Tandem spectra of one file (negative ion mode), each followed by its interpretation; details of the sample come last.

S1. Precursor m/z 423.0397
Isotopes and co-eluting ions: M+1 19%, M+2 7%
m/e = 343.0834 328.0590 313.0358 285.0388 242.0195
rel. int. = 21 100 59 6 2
assignment = [C18H15O7- (loss of SO3)] [C17H12O7-•] [C16H9O7- (loss of C2H6O3S)] - -
What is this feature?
Ion C18H15O10S-, likely [M-H]- of C18H16O10S; structure open. Confidence 0.98. tR 282 s. Collision energy 30.
Candidates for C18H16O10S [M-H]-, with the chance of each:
  Mikanin 3-O-sulfate, COc1ccc(-c2oc3cc(OC)c(OC)c(O)c3c(=O)c2OS(=O)(=O)O)cc1 (6%)
  Quercetin 7,3',4'-trimethyl ether 3-sulfate, COc1cc(O)c2c(=O)c(OS(=O)(=O)O)c(-c3ccc(OC)c(OC)c3)oc2c1 (4%)
  COc1ccc(-c2oc3cc(OS(=O)(=O)O)c(OC)c(O)c3c(=O)c2OC)cc1 (in silico) (4%)
  not listed (86%)

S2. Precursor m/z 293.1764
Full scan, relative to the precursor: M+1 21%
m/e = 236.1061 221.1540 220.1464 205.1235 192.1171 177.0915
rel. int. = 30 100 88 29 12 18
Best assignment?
No annotation. tR 291 s. Collision energy 30.

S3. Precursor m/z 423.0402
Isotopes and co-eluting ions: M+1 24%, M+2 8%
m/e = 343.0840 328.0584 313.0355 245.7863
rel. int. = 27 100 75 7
assignment = - [C17H12O7-•] [C16H9O7- (loss of C2H6O3S)] -
Annotation?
Ion C18H15O10S-, likely [M-H]- of C18H16O10S; structure open. Confidence 0.98. tR 293 s. Collision energy 30.
Candidates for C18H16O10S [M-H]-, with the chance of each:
  Mikanin 3-O-sulfate, COc1ccc(-c2oc3cc(OC)c(OC)c(O)c3c(=O)c2OS(=O)(=O)O)cc1 (6%)
  Quercetin 7,3',4'-trimethyl ether 3-sulfate, COc1cc(O)c2c(=O)c(OS(=O)(=O)O)c(-c3ccc(OC)c(OC)c3)oc2c1 (4%)
  COc1ccc(-c2oc3cc(OS(=O)(=O)O)c(OC)c(O)c3c(=O)c2OC)cc1 (in silico) (4%)
  not listed (86%)

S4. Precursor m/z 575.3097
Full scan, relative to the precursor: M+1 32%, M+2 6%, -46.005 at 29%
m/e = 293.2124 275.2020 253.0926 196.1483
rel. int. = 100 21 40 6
assignment = [C18H29O3-] [C18H27O2-] [C9H17O8-] -
Which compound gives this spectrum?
Ion formula C28H47O12-; adduct and structure open. Confidence 0.99. tR 321 s. Collision energy 30.

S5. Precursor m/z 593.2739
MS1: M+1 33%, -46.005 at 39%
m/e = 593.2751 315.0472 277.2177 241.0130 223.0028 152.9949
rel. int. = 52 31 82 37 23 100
assignment = [C27H46O12P- precursor] [C9H16O10P-] [C18H29O2-] - - [C3H6O5P-]
Identity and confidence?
LPI 18:3, C27H47O12P, [M-H]-; lysophosphatidylinositol by its class-specific fragments. The chain is known only by its carbons and double bonds. tR 379 s. Collision energy 30.

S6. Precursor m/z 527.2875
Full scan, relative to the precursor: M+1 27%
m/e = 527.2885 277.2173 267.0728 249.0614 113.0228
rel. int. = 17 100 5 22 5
assignment = [C27H43O10- precursor] [C18H29O2-] [C9H15O9-] [C9H13O8-] -
Annotation?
Ion formula C27H43O10-; adduct and structure open. Confidence 0.97. tR 394 s. Collision energy 30.

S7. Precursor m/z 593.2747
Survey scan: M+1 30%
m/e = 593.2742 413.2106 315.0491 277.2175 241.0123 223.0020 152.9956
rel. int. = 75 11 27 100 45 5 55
assignment = [C27H46O12P- precursor] [C21H34O6P- (loss of C6H12O6)] [C9H16O10P-] [C18H29O2-] [C6H10O8P-] [C6H8O7P-] [C3H6O5P-]
What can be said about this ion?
Level 3: LPI 18:3 | C27H47O12P | [M-H]-. tR 399 s. Collision energy 30.

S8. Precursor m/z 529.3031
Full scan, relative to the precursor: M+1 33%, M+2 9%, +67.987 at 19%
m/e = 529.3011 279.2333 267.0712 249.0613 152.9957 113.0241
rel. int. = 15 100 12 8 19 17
assignment = [C27H45O10- precursor] [C18H31O2-] [C9H15O9-] [C9H13O8-] - [C5H5O3-]
What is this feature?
Ion C27H45O10-, likely [M-H]- of C27H46O10; structure open. Confidence 0.95. tR 401 s. Collision energy 30.
Candidates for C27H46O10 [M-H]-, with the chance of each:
  CCCCCC=CCC=CCCCCCCCC(=O)OCC(O)COC1OC(C(=O)O)C(O)C(O)C1O (16%)
  not listed (84%)

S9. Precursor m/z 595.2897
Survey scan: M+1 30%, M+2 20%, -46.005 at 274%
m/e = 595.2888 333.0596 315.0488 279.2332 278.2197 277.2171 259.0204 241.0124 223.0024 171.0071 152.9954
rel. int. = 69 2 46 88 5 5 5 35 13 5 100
assignment = [C27H48O12P- precursor] - [C9H16O10P-] [C18H31O2-] - [C18H29O2-] - [C6H10O8P-] - [C3H8O6P-] [C3H6O5P-]
Annotation?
Level 3: LPI 18:2 | C27H49O12P | [M-H]-. tR 403 s. Collision energy 30.

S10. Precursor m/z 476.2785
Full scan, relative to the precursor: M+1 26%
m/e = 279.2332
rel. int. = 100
assignment = [C18H31O2- (loss of C5H12NO5P)]
Annotation?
Ion C23H43NO7P-, likely [M-H]- of C23H44NO7P; structure open. Confidence 1.00. tR 404 s. Collision energy 30.

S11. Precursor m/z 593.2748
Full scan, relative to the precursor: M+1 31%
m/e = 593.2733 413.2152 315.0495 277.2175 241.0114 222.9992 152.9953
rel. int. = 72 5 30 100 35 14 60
assignment = [C27H46O12P- precursor] - - [C18H29O2-] [C6H10O8P-] - [C3H6O5P-]
Annotation?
lysophosphatidylinositol; LPI 18:3; C27H47O12P; [M-H]-. tR 410 s. Collision energy 30.

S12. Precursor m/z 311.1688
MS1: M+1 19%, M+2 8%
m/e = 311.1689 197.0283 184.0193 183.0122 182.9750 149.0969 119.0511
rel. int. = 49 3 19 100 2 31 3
assignment = [C17H27O3S- precursor] - [C8H8O3S-•] [C8H7O3S- (loss of C9H20)] - [C10H13O- (loss of C7H14O2S)] -
Which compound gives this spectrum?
Ion C17H27O3S-, likely [M-H]- of C17H28O3S; structure open. Class: Benzene and substituted derivatives. Confidence 0.98. tR 411 s. Collision energy 30.
Candidates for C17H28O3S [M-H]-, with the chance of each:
  4-undecan-3-ylbenzenesulfonic acid, CCCCCCCCC(CC)c1ccc(S(=O)(=O)O)cc1 (11%)
  C11-LAS, CCCCCCC(CCCC)c1ccc(S(=O)(=O)O)cc1 (4%)
  4-undecan-4-ylbenzenesulfonic acid, CCCCCCCC(CCC)c1ccc(S(=O)(=O)O)cc1 (in silico) (3%)
  not listed (82%)

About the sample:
Species: Ipomoea batatas
Mass spectrometer: Shimadzu LCMS-9030
This injection: method: reversed-phase C18, negative mode, Shimadzu LCMS-9030 qTOF; extract: 80% methanol; material: leaves; strain: Atacama; chromatography: Reversed phase; Shim pack Velox C18 (100 x 2.1 mm, 2.7 um); number: 4
Dataset: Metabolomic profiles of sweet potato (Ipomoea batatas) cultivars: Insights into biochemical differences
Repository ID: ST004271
